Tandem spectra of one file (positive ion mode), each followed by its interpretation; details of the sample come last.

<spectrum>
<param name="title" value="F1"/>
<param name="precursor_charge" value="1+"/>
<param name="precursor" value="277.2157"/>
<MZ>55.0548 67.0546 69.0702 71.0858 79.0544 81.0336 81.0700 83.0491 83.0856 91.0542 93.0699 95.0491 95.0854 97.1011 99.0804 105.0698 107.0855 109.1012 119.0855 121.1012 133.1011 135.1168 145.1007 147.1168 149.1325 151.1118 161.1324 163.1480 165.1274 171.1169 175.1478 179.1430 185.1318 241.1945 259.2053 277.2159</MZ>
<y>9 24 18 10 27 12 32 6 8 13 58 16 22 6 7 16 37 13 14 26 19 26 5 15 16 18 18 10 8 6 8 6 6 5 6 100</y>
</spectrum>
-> Composition C18H29O2+; not identified further. (p = 1.00). Retention 7.5 min.
Peak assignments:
  55.0548 C4H7+
  67.0546 C5H7+
  69.0702 C5H9+
  71.0858 C5H11+
  79.0544 C6H7+
  81.0336 C5H5O+
  81.0700 C6H9+
  83.0491 C5H7O+
  83.0856 C6H11+
  91.0542 C7H7+
  93.0699 C7H9+
  95.0491 C6H7O+
  95.0854 C7H11+
  97.1011 C7H13+
  99.0804 C6H11O+
  105.0698 C8H9+
  107.0855 C8H11+
  109.1012 C8H13+
  119.0855 C9H11+
  121.1012 C9H13+
  133.1011 C10H13+
  135.1168 C10H15+
  145.1007 C11H13+
  147.1168 C11H15+
  149.1325 C11H17+
  151.1118 C10H15O+
  161.1324 C12H17+
  163.1480 C12H19+
  165.1274 C11H17O+
  175.1478 C13H19+
  179.1430 C12H19O+ (C6H10O lost)
  241.1945 C18H25+ (2 H2O lost)
  259.2053 C18H27O+ (H2O lost)
  277.2159 precursor

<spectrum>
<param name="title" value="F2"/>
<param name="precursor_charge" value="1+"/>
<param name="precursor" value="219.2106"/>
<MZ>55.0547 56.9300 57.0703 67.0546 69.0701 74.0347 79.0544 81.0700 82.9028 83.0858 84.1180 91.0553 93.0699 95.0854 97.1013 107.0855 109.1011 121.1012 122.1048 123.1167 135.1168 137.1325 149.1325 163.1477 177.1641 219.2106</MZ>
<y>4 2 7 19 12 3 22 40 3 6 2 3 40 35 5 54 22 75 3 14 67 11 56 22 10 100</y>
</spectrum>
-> Composition C16H27+; not identified further. (p = 1.00). Retention 7.5 min.
Peak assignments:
  55.0547 C4H7+
  57.0703 C4H9+
  67.0546 C5H7+
  69.0701 C5H9+
  79.0544 C6H7+
  81.0700 C6H9+
  83.0858 C6H11+
  93.0699 C7H9+
  95.0854 C7H11+
  97.1013 C7H13+
  107.0855 C8H11+
  109.1011 C8H13+
  121.1012 C9H13+ (C7H14 lost)
  123.1167 C9H15+ (C7H12 lost)
  135.1168 C10H15+ (C6H12 lost)
  137.1325 C10H17+ (C6H10 lost)
  149.1325 C11H17+ (C5H10 lost)
  163.1477 C12H19+ (C4H8 lost)
  177.1641 C13H21+ (C3H6 lost)
  219.2106 precursor

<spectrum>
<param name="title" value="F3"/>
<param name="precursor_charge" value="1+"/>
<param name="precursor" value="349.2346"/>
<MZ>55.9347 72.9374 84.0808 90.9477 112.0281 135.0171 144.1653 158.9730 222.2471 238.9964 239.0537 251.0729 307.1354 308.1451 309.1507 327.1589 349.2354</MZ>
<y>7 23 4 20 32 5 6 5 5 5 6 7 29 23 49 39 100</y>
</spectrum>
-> Not annotated. Retention 7.5 min.

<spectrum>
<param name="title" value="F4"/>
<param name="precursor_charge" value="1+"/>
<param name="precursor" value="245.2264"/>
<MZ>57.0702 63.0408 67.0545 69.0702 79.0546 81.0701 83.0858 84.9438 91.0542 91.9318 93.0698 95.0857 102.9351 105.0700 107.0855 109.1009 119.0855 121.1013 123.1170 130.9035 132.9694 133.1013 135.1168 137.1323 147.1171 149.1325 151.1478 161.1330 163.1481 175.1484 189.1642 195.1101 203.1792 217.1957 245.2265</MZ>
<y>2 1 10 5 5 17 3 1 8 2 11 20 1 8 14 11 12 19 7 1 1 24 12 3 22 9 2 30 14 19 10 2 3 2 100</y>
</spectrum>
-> Composition C18H29+; not identified further. (p = 1.00). Retention 7.8 min.
Peak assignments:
  57.0702 C4H9+
  67.0545 C5H7+
  69.0702 C5H9+
  79.0546 C6H7+
  81.0701 C6H9+
  83.0858 C6H11+
  91.0542 C7H7+
  93.0698 C7H9+
  95.0857 C7H11+
  105.0700 C8H9+
  107.0855 C8H11+
  109.1009 C8H13+
  119.0855 C9H11+
  121.1013 C9H13+
  123.1170 C9H15+
  133.1013 C10H13+
  135.1168 C10H15+
  137.1323 C10H17+
  147.1171 C11H15+ (C7H14 lost)
  149.1325 C11H17+ (C7H12 lost)
  151.1478 C11H19+ (C7H10 lost)
  161.1330 C12H17+ (C6H12 lost)
  163.1481 C12H19+ (C6H10 lost)
  175.1484 C13H19+ (C5H10 lost)
  189.1642 C14H21+ (C4H8 lost)
  203.1792 C15H23+ (C3H6 lost)
  217.1957 C16H25+ (C2H4 lost)
  245.2265 precursor

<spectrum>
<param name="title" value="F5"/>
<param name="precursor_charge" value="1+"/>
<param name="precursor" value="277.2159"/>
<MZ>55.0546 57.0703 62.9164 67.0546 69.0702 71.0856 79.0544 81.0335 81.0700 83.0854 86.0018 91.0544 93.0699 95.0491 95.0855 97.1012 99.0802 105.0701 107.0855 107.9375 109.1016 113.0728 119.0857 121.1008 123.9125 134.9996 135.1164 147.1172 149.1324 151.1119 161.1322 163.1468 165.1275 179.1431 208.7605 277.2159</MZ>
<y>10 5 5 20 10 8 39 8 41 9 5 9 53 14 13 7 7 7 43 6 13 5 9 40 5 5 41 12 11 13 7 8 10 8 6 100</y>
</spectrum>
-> Composition C18H29O2+; not identified further. (p = 1.00). Retention 8.0 min.
Peak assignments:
  55.0546 C4H7+
  57.0703 C4H9+
  67.0546 C5H7+
  69.0702 C5H9+
  71.0856 C5H11+
  79.0544 C6H7+
  81.0335 C5H5O+
  81.0700 C6H9+
  83.0854 C6H11+
  91.0544 C7H7+
  93.0699 C7H9+
  95.0491 C6H7O+
  95.0855 C7H11+
  97.1012 C7H13+
  99.0802 C6H11O+
  105.0701 C8H9+
  107.0855 C8H11+
  109.1016 C8H13+
  119.0857 C9H11+
  121.1008 C9H13+
  135.1164 C10H15+
  147.1172 C11H15+
  149.1324 C11H17+
  151.1119 C10H15O+
  161.1322 C12H17+
  165.1275 C11H17O+
  179.1431 C12H19O+ (C6H10O lost)
  277.2159 precursor

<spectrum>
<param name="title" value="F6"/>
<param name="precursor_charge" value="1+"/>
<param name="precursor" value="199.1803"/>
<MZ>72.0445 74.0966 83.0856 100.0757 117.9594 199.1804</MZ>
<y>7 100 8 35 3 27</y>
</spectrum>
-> Ion C11H23N2O+, likely [M+H]+ of C11H22N2O; structure open. Class: Organic carbonic acids and derivatives. (p = 0.96). Retention 8.1 min.
Peak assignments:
  72.0445 C3H6NO+
  74.0966 C4H12N+
  83.0856 C6H11+
  100.0757 C5H10NO+ (C6H13N lost)
  199.1804 precursor
Chance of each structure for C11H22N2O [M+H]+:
  3-cyclohexyl-1,1-diethylurea, CCN(CC)C(=O)NC1CCCCC1 20%
  something else 80%

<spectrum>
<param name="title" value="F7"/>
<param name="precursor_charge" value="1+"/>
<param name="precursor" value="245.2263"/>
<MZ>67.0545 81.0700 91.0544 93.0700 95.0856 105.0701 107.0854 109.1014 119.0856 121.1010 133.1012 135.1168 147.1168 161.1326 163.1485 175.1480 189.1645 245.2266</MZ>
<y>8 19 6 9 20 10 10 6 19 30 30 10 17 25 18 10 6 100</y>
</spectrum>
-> Composition C18H29+; not identified further. (p = 1.00). Retention 8.3 min.
Peak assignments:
  67.0545 C5H7+
  81.0700 C6H9+
  91.0544 C7H7+
  93.0700 C7H9+
  95.0856 C7H11+
  105.0701 C8H9+
  107.0854 C8H11+
  109.1014 C8H13+
  119.0856 C9H11+
  121.1010 C9H13+
  133.1012 C10H13+
  135.1168 C10H15+
  147.1168 C11H15+ (C7H14 lost)
  161.1326 C12H17+ (C6H12 lost)
  163.1485 C12H19+ (C6H10 lost)
  175.1480 C13H19+ (C5H10 lost)
  189.1645 C14H21+ (C4H8 lost)
  245.2266 precursor

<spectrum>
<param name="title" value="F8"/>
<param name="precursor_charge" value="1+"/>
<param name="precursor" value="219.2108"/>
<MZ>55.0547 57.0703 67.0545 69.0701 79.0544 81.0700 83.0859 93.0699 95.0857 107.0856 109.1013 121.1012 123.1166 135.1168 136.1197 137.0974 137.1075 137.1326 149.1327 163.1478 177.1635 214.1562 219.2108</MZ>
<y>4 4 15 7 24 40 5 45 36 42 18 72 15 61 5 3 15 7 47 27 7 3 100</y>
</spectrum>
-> Composition C16H27+; not identified further. (p = 1.00). Retention 8.5 min.
Peak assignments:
  55.0547 C4H7+
  57.0703 C4H9+
  67.0545 C5H7+
  69.0701 C5H9+
  79.0544 C6H7+
  81.0700 C6H9+
  83.0859 C6H11+
  93.0699 C7H9+
  95.0857 C7H11+
  107.0856 C8H11+
  109.1013 C8H13+
  121.1012 C9H13+ (C7H14 lost)
  123.1166 C9H15+ (C7H12 lost)
  135.1168 C10H15+ (C6H12 lost)
  137.1326 C10H17+ (C6H10 lost)
  149.1327 C11H17+ (C5H10 lost)
  163.1478 C12H19+ (C4H8 lost)
  177.1635 C13H21+ (C3H6 lost)
  219.2108 precursor

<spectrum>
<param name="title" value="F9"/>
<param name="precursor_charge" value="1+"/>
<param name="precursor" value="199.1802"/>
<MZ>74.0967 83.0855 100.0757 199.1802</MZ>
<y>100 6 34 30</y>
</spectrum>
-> Ion C11H23N2O+, likely [M+H]+ of C11H22N2O; structure open. Class: Organic carbonic acids and derivatives. (p = 0.96). Retention 8.6 min.
Peak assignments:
  74.0967 C4H12N+
  83.0855 C6H11+
  100.0757 C5H10NO+ (C6H13N lost)
  199.1802 precursor
Chance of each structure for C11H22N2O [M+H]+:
  3-cyclohexyl-1,1-diethylurea, CCN(CC)C(=O)NC1CCCCC1 20%
  something else 80%

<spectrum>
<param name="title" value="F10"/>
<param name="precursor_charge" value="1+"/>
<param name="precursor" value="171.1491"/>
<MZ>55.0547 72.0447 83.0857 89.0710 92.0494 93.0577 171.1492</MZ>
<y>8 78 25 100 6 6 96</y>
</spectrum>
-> Ion C9H19N2O+, likely [M+H]+ of C9H18N2O; structure open. (p = 0.90). Retention 9.1 min.
Peak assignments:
  55.0547 C4H7+
  72.0447 C3H6NO+ (C6H13N lost)
  83.0857 C6H11+ (C3H8N2O lost)
  89.0710 C3H9N2O+ (C6H10 lost)
  92.0494 C6H6N+ (C3H13NO lost)
  171.1492 precursor
Chance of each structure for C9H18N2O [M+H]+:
  3-Cyclohexyl-1,1-dimethylurea, CN(C)C(=O)NC1CCCCC1 28%
  something else 72%

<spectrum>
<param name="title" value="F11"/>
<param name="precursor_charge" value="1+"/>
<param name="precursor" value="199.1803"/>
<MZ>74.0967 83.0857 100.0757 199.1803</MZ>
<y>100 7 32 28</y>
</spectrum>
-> Ion C11H23N2O+, likely [M+H]+ of C11H22N2O; structure open. Class: Organic carbonic acids and derivatives. (p = 0.95). Retention 9.1 min.
Peak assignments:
  74.0967 C4H12N+
  83.0857 C6H11+
  100.0757 C5H10NO+ (C6H13N lost)
  199.1803 precursor
Chance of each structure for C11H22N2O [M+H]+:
  3-cyclohexyl-1,1-diethylurea, CCN(CC)C(=O)NC1CCCCC1 20%
  something else 80%

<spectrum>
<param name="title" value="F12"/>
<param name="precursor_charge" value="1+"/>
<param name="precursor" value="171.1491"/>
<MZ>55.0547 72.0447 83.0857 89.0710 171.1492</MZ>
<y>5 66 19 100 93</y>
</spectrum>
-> Ion C9H19N2O+, likely [M+H]+ of C9H18N2O; structure open. (p = 0.91). Retention 9.6 min.
Peak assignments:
  55.0547 C4H7+
  72.0447 C3H6NO+ (C6H13N lost)
  83.0857 C6H11+ (C3H8N2O lost)
  89.0710 C3H9N2O+ (C6H10 lost)
  171.1492 precursor
Chance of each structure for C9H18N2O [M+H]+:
  3-Cyclohexyl-1,1-dimethylurea, CN(C)C(=O)NC1CCCCC1 28%
  something else 72%

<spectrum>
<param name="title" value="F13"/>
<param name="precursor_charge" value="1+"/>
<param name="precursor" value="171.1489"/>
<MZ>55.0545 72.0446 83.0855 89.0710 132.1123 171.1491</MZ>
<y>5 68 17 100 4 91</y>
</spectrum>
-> Ion C9H19N2O+, likely [M+H]+ of C9H18N2O; structure open. (p = 0.91). Retention 10.2 min.
Peak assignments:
  55.0545 C4H7+
  72.0446 C3H6NO+ (C6H13N lost)
  83.0855 C6H11+ (C3H8N2O lost)
  89.0710 C3H9N2O+ (C6H10 lost)
  171.1491 precursor
Chance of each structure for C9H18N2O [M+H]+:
  3-Cyclohexyl-1,1-dimethylurea, CN(C)C(=O)NC1CCCCC1 28%
  something else 72%

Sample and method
Sample origin: Mus musculus
MS platform: Q Exactive
Study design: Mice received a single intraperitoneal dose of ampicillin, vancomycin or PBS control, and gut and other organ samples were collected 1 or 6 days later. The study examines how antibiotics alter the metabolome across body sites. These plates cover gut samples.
Extract: methanol-water (1:1)
Method: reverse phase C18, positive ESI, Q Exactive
Material: ileum
Title: ABX 3D Mouse Plates 1-16
Tags: 3DMouse
